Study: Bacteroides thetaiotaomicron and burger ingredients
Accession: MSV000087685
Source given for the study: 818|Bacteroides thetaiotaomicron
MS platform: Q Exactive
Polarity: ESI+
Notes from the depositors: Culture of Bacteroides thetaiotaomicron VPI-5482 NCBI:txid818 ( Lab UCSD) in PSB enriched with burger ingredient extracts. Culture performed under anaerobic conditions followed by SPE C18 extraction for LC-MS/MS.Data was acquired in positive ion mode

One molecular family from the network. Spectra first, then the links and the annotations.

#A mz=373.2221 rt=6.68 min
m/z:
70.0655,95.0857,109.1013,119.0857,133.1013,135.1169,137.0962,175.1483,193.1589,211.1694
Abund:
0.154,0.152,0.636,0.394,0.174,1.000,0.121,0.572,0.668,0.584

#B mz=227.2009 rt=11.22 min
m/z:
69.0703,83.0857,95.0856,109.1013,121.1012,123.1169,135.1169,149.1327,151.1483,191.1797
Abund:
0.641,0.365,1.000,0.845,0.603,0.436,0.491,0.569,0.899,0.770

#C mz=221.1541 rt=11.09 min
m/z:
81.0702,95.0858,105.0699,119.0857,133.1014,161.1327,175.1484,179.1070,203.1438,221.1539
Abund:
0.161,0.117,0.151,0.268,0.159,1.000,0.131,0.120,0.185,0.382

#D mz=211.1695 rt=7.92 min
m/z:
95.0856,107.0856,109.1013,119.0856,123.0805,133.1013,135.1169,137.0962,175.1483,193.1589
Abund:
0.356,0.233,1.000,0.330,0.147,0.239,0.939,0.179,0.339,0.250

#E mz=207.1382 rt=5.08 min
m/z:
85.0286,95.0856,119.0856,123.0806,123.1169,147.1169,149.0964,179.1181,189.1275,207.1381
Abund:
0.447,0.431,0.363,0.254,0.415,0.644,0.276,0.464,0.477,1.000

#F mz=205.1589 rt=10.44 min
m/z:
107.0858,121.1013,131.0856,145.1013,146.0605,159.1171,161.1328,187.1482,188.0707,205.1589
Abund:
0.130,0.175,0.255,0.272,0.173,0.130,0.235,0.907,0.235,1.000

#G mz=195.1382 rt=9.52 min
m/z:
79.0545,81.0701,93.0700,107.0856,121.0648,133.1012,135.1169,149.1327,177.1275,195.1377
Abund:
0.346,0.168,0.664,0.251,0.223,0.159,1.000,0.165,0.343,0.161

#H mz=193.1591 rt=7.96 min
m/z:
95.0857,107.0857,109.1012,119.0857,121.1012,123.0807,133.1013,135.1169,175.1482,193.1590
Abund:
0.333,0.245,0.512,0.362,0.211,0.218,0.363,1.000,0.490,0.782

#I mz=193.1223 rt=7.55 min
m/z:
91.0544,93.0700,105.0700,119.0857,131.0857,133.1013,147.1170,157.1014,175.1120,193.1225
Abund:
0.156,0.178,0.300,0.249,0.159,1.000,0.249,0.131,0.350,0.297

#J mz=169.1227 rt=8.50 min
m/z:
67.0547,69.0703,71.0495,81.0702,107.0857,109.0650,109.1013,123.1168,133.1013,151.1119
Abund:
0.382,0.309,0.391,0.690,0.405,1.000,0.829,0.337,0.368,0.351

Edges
A = D +C6H10O5 (162.0526)
D = H +H2O (18.0105)
D = G +CH4 (16.0314)
B = D +CH4 (16.0314)
D = E +H4 (4.0314)
F = H +C (11.9999)
C = G +C2H2 (26.0159)
G = I +H2 (2.0158)
G = J +C2H2 (26.0155)

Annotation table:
A: C19H32O7, seen as [M+H]+. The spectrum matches 3,5,5-Trimethyl-4-[3-(beta-D-glucopyranosyloxy)butyl]-2-cyclohexene-1-one, CC1=CC(=O)CC(C)(C)C1CCC(C)OC1OC(CO)C(O)C(O)C1O (MSI level 2). Could also be CC1=C(CCC(C)OC2OC(CO)C(O)C(O)C2O)C(C)(C)CC(=O)C1.
D: Assigned ions: 193.1589 C13H21O+, 175.1483 C13H19+, 135.1169 C10H15+, 133.1013 C10H13+, 109.1013 C8H13+, 95.0856 C7H11+. Likely formula C13H22O2 ([M+H]+, ion C13H23O2+). (p = 0.83)
H: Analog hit: 12-Hydroxy lauric acid | O=C(O)CCCCCCCCCCCO | [M+H-2H2O]+ | delta +12.0000 | +C. Ion formula C13H21O+. The formula is firmer than the structure.
G: The ion is C12H19O2+.
B: Fragment formulas: 151.1483 C11H19+, 95.0856 C7H11+. Likely formula C14H26O2 ([M+H]+, ion C14H27O2+). (p = 0.95)
E: Main product ions: 189.1275 C13H17O+, 147.1169 C11H15+. The ion is C13H19O2+. (p = 1.00)
F: Main product ions: 187.1482 C14H19+, 145.1013 C11H13+. The ion is C14H21O+. (p = 1.00)
C: The ion is C14H21O2+.
I: Fragments: 175.1120 C12H15O+, 133.1013 C10H13+, 105.0700 C8H9+. The ion is C12H17O2+. (p = 1.00)
J: C10H18O3, seen as [M+H-H2O]+. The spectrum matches 3-hydroxy-4-decenoic acid, CCCCCC=CC(O)CC(=O)O (MSI level 2). In shorthand, FA 10:1;O.
